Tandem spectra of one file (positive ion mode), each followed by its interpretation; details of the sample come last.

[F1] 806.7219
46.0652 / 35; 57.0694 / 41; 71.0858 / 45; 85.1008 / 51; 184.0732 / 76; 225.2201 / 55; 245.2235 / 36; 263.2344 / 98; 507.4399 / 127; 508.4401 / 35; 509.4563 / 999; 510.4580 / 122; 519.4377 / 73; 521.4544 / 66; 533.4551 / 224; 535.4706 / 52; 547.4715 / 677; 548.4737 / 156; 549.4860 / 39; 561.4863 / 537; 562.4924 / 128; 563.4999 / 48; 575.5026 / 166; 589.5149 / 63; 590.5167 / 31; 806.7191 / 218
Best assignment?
triacylglycerol; TG 47:2; C50H92O6; [M+NH4]+.
Peak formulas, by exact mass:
- 806.7191: precursor
- 575.5026: C37H67O4+
- 561.4863: C36H65O4+
- 547.4715: C35H63O4+
- 535.4706: C34H63O4+
- 533.4551: C34H61O4+
- 521.4544: C33H61O4+
- 509.4563: C32H61O4+
- 507.4399: C32H59O4+
- 225.2201: C15H29O+
- 85.1008: C6H13+
- 71.0858: C5H11+
- 57.0694: C4H9+

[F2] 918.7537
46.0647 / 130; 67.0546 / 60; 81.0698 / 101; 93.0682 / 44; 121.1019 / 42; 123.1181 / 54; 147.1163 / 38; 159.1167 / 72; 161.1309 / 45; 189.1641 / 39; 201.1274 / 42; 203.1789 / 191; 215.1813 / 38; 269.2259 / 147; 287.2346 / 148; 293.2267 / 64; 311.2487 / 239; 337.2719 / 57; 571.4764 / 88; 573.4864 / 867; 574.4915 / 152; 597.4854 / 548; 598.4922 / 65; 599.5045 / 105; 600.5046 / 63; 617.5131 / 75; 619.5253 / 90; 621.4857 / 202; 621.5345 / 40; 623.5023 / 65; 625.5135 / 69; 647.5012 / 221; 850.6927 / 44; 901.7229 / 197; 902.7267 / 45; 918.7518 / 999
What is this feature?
Ion formula C59H100NO6+; adduct and structure open. Likely class: Glycerolipids. Confidence 0.95.
Peak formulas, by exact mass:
- 918.7518: precursor
- 850.6927: C54H92NO6+
- 647.5012: C43H67O4+
- 623.5023: C41H67O4+
- 621.4857: C41H65O4+
- 617.5131: C39H69O5+
- 597.4854: C39H65O4+
- 573.4864: C37H65O4+
- 293.2267: C22H29+
- 269.2259: C20H29+
- 203.1789: C15H23+
- 201.1274: C14H17O+
- 189.1641: C14H21+
- 159.1167: C12H15+
- 147.1163: C11H15+
- 121.1019: C9H13+
- 81.0698: C6H9+
- 67.0546: C5H7+

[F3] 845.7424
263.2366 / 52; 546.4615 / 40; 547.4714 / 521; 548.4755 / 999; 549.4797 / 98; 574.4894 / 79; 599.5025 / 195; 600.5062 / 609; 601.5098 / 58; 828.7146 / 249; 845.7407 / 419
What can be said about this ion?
No confident match or formula.

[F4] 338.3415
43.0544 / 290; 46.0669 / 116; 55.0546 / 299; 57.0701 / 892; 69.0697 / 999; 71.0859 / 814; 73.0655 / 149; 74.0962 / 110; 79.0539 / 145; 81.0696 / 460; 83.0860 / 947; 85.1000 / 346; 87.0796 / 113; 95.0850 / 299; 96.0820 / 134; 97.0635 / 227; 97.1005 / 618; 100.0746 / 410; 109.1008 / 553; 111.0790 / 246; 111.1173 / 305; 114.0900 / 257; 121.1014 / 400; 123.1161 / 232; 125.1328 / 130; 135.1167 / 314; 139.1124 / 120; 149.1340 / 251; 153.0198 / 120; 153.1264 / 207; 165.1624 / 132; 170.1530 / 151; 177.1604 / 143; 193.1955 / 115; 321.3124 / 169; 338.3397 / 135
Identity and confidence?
[M+H]+ of FA 22:1 amide, C22H43NO. Confidence 0.91.
Peak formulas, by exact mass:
- 338.3397: precursor
- 193.1955: C14H25+
- 170.1530: C10H20NO+
- 153.1264: C10H17O+
- 139.1124: C9H15O+
- 135.1167: C10H15+
- 125.1328: C9H17+
- 123.1161: C9H15+
- 121.1014: C9H13+
- 111.1173: C8H15+
- 109.1008: C8H13+
- 100.0746: C5H10NO+
- 97.1005: C7H13+
- 95.0850: C7H11+
- 87.0796: C5H11O+
- 83.0860: C6H11+
- 81.0696: C6H9+
- 79.0539: C6H7+
- 74.0962: C4H12N+
- 73.0655: C4H9O+
- 71.0859: C5H11+
- 69.0697: C5H9+
- 57.0701: C4H9+
- 55.0546: C4H7+
- 43.0544: C3H7+

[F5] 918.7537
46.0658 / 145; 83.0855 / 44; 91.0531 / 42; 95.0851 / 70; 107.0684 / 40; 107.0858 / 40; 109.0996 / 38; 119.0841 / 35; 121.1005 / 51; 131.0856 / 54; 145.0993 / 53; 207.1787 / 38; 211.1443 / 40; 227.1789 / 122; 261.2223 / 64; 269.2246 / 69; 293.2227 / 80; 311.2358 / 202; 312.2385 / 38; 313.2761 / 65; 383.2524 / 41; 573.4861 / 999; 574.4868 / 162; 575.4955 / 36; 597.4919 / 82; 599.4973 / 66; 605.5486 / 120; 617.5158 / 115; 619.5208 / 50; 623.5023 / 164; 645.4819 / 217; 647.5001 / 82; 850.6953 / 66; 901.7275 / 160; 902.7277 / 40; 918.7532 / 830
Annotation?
Likely formula C59H96O6 ([M+NH4]+, ion C59H100NO6+). Likely class: Glycerolipids. Confidence 0.96.
Peak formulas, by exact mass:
- 918.7532: precursor
- 901.7275: C59H97O6+
- 623.5023: C41H67O4+
- 617.5158: C42H67NO2+•
- 605.5486: C39H73O4+
- 573.4861: C37H65O4+
- 311.2358: C22H31O+
- 227.1789: C17H23+
- 131.0856: C10H11+
- 121.1005: C9H13+
- 107.0858: C8H11+
- 95.0851: C7H11+
- 83.0855: C6H11+

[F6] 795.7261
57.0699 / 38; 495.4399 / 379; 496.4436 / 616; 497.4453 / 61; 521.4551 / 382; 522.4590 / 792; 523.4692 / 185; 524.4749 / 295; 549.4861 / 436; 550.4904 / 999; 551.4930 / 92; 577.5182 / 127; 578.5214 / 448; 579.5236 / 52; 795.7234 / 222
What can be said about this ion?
Unassigned.

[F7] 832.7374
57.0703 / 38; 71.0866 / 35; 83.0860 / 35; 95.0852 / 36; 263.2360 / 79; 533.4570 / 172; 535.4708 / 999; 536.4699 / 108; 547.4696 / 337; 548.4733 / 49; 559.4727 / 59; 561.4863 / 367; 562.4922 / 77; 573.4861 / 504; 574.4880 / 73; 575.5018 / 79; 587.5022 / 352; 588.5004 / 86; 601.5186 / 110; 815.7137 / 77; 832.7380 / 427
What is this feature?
[M+NH4]+ of TG 49:3, C52H94O6 (rule-based lipid annotation).
Peak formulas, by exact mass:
- 832.7380: precursor
- 815.7137: C52H95O6+
- 601.5186: C39H69O4+
- 587.5022: C38H67O4+
- 575.5018: C37H67O4+
- 573.4861: C37H65O4+
- 561.4863: C36H65O4+
- 559.4727: C36H63O4+
- 547.4696: C35H63O4+
- 535.4708: C34H63O4+
- 533.4570: C34H61O4+
- 263.2360: C18H31O+

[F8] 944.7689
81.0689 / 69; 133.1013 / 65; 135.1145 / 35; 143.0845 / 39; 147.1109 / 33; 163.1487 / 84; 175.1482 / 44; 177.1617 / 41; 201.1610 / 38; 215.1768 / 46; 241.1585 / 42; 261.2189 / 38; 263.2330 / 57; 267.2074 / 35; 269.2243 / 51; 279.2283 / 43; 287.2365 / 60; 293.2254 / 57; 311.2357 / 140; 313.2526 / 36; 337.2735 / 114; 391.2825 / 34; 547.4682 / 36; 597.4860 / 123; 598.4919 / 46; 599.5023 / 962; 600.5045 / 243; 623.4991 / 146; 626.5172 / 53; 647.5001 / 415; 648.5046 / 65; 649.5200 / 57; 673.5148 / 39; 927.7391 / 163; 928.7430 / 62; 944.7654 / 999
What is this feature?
[M+NH4]+ of TG 58:10, C61H98O6 (rule-based lipid annotation). Only the total of carbons and double bonds is known.
Peak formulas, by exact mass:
- 944.7654: precursor
- 927.7391: C61H99O6+
- 649.5200: C43H69O4+
- 599.5023: C39H67O4+
- 597.4860: C39H65O4+
- 337.2735: C21H37O3+
- 311.2357: C22H31O+
- 293.2254: C22H29+
- 287.2365: C20H31O+
- 241.1585: C17H21O+
- 175.1482: C13H19+
- 163.1487: C12H19+
- 143.0845: C11H11+
- 133.1013: C10H13+
- 81.0689: C6H9+

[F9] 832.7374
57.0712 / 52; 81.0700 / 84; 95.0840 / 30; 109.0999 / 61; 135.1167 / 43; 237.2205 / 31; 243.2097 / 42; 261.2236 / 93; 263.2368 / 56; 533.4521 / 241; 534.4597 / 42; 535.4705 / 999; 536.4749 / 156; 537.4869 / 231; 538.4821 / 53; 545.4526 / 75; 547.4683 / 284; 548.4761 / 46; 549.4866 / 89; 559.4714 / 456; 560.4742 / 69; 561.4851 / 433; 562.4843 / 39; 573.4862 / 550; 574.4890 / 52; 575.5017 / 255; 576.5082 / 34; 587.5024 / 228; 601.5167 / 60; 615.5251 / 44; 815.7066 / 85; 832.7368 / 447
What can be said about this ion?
triacylglycerol; TG 49:3; C52H94O6; [M+NH4]+.
Peak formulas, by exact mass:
- 832.7368: precursor
- 601.5167: C39H69O4+
- 587.5024: C38H67O4+
- 575.5017: C37H67O4+
- 573.4862: C37H65O4+
- 561.4851: C36H65O4+
- 559.4714: C36H63O4+
- 549.4866: C35H65O4+
- 538.4821: C33H64NO4+
- 537.4869: C34H65O4+
- 535.4705: C34H63O4+
- 263.2368: C18H31O+
- 243.2097: C18H27+
- 135.1167: C10H15+
- 81.0700: C6H9+

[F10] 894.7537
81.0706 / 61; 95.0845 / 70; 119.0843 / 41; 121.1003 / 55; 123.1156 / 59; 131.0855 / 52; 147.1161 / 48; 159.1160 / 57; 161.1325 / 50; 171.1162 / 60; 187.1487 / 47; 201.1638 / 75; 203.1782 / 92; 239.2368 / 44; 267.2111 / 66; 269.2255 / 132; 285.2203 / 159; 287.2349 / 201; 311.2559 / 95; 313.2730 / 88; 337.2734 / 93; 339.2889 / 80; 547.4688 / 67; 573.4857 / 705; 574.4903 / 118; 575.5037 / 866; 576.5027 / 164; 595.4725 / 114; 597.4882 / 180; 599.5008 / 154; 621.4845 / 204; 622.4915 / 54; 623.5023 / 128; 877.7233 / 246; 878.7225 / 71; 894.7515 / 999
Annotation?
triacylglycerol; TG 54:7; C57H96O6; [M+NH4]+.
Peak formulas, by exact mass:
- 894.7515: precursor
- 878.7225: C56H96NO6+
- 623.5023: C41H67O4+
- 599.5008: C39H67O4+
- 597.4882: C39H65O4+
- 595.4725: C39H63O4+
- 575.5037: C37H67O4+
- 573.4857: C37H65O4+
- 339.2889: C21H39O3+
- 337.2734: C21H37O3+
- 313.2730: C19H37O3+
- 285.2203: C20H29O+
- 269.2255: C20H29+
- 267.2111: C20H27+
- 239.2368: C16H31O+
- 203.1782: C15H23+
- 201.1638: C15H21+
- 187.1487: C14H19+
- 171.1162: C13H15+
- 161.1325: C12H17+
- 159.1160: C12H15+
- 147.1161: C11H15+
- 131.0855: C10H11+
- 121.1003: C9H13+
- 95.0845: C7H11+
- 81.0706: C6H9+

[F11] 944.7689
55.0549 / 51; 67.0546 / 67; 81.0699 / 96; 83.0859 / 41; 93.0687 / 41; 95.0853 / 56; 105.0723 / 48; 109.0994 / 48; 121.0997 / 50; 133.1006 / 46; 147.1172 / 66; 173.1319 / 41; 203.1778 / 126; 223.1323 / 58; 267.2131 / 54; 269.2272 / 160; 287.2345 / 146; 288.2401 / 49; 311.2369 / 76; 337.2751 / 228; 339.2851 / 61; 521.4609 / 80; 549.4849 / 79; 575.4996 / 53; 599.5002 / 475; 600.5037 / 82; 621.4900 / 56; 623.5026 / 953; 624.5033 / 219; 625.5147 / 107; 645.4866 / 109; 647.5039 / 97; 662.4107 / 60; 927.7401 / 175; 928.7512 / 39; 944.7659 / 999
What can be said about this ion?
Ion formula C61H102NO6+; adduct and structure open. Likely class: Glycerolipids. Confidence 1.00.
Peak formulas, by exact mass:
- 944.7659: precursor
- 927.7401: C61H99O6+
- 647.5039: C43H67O4+
- 645.4866: C43H65O4+
- 623.5026: C41H67O4+
- 337.2751: C24H35N+•
- 311.2369: C22H31O+
- 223.1323: C13H19O3+
- 173.1319: C13H17+
- 147.1172: C11H15+
- 133.1006: C10H13+
- 95.0853: C7H11+
- 83.0859: C6H11+
- 81.0699: C6H9+
- 67.0546: C5H7+
- 55.0549: C4H7+

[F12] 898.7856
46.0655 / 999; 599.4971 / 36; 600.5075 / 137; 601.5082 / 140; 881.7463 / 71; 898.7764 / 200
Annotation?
Ion formula C57H104NO6+; adduct and structure open. Likely class: Glycerolipids. Confidence 0.99.

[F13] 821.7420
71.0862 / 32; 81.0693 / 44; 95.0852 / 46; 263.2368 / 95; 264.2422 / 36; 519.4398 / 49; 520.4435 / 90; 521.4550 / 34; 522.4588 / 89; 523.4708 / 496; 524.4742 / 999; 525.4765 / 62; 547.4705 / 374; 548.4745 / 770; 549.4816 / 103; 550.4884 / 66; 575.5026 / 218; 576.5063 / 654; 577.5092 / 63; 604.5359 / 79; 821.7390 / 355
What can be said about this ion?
Unassigned.

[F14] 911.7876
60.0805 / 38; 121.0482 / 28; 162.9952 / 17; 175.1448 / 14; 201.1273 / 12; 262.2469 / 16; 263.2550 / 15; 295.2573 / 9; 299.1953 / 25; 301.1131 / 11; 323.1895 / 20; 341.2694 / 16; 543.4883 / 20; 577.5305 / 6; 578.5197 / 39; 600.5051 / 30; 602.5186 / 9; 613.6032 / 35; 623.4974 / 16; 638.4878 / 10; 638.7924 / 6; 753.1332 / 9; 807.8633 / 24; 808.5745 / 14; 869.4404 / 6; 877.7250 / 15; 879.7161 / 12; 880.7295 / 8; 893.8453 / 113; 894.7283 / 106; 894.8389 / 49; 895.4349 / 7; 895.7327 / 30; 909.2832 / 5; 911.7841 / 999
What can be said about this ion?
No annotation.

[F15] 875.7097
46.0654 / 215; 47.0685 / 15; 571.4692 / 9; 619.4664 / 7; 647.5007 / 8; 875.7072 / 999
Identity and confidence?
No confident match or formula.

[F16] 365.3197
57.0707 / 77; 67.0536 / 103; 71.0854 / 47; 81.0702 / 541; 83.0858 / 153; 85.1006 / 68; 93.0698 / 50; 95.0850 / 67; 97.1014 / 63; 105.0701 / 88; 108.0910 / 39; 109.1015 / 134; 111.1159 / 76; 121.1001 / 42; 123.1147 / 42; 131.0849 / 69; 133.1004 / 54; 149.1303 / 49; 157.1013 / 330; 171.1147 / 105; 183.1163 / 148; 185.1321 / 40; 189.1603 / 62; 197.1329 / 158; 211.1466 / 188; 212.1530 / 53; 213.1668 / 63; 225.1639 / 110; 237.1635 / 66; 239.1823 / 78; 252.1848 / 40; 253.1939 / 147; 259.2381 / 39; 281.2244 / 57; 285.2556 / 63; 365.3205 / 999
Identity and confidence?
Ion formula C27H41+; adduct and structure open. Likely class: Steroids and steroid derivatives. Confidence 0.93.
Peak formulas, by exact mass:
- 365.3205: precursor
- 253.1939: C19H25+
- 237.1635: C18H21+
- 225.1639: C17H21+
- 197.1329: C15H17+
- 185.1321: C14H17+
- 183.1163: C14H15+
- 157.1013: C12H13+
- 133.1004: C10H13+
- 131.0849: C10H11+
- 121.1001: C9H13+
- 111.1159: C8H15+
- 109.1015: C8H13+
- 105.0701: C8H9+
- 97.1014: C7H13+
- 95.0850: C7H11+
- 93.0698: C7H9+
- 85.1006: C6H13+
- 83.0858: C6H11+
- 81.0702: C6H9+
- 71.0854: C5H11+
- 67.0536: C5H7+
- 57.0707: C4H9+

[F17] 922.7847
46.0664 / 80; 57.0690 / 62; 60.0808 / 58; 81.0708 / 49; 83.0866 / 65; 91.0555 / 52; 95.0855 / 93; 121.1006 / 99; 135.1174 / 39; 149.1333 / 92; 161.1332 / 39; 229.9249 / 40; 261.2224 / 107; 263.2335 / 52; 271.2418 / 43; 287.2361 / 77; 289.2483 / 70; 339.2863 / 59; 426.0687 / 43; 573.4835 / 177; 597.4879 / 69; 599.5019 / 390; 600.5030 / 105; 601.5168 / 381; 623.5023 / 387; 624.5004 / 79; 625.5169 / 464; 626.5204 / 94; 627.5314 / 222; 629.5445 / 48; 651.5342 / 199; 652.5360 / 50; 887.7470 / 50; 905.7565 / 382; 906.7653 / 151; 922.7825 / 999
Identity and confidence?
Ion formula C59H104NO6+; adduct and structure open. Likely class: Glycerolipids. Confidence 1.00.
Peak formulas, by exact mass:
- 922.7825: precursor
- 906.7653: C59H102O6+•
- 905.7565: C59H101O6+
- 887.7470: C59H99O5+
- 651.5342: C43H71O4+
- 625.5169: C41H69O4+
- 623.5023: C41H67O4+
- 601.5168: C39H69O4+
- 599.5019: C39H67O4+
- 597.4879: C39H65O4+
- 287.2361: C20H31O+
- 271.2418: C20H31+
- 161.1332: C12H17+
- 149.1333: C11H17+
- 135.1174: C10H15+
- 121.1006: C9H13+
- 95.0855: C7H11+
- 57.0690: C4H9+

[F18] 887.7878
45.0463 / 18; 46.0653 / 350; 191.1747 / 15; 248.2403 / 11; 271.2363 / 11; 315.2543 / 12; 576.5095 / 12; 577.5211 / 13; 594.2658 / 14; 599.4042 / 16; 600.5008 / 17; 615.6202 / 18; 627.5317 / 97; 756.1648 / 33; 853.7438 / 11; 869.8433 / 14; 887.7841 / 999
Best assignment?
Unassigned.

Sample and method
Source: Homo sapiens
Mass spectrometer: 6545 Q-TOF LC/MS
Dose: 20 uL injection
Title: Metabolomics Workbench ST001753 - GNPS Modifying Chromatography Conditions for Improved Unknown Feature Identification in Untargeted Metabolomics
